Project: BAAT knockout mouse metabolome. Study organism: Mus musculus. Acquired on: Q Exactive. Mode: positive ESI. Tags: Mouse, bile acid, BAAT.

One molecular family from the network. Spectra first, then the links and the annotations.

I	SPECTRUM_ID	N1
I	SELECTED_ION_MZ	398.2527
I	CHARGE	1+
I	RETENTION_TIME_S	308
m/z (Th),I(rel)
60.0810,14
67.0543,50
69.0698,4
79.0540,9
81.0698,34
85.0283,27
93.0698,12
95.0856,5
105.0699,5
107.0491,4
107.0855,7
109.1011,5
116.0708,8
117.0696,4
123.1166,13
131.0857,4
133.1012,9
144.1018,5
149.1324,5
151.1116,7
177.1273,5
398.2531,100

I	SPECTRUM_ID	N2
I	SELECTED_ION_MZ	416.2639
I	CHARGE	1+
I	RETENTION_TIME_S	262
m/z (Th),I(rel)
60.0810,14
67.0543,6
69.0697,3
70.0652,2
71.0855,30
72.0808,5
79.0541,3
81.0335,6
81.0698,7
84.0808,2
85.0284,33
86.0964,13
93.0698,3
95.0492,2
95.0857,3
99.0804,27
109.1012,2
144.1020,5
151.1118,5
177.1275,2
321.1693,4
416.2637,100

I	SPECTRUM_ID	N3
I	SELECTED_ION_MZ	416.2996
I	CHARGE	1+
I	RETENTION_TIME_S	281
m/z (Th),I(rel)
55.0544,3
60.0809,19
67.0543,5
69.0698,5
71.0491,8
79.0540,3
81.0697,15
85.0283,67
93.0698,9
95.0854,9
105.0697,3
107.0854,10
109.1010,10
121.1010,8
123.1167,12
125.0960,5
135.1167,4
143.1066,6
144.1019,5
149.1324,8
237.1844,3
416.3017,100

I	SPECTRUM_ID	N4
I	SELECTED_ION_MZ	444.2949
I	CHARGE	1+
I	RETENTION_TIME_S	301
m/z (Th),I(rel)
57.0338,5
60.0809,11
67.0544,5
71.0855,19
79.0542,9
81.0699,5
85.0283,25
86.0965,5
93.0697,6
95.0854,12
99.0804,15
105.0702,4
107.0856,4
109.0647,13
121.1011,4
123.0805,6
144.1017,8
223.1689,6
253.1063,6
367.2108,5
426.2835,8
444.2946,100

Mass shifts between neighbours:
N3 vs N1: delta m/z 18.0468, +CH6
N2 vs N1: delta m/z 18.0112, +H2O
N4 vs N2: delta m/z 28.0309, +C2H4

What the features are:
N3: Assigned ions: 85.0283 C4H5O2+, 81.0697 C6H9+, 60.0809 C3H10N+. Lipid: CAR 15:1;O2 (C22H41NO6, [M+H]+).
N1: Lipid: CAR 14:3;O2 (C21H35NO6, [M+H]+).
N2: Assigned ions: 99.0804 C6H11O+, 85.0284 C4H5O2+, 71.0855 C5H11+. Composition C21H38NO7+; not identified further. Likely class: Fatty Acyls. (p = 0.94)
N4: Likely formula C23H41NO7 ([M+H]+, ion C23H42NO7+). Likely class: Fatty Acyls.
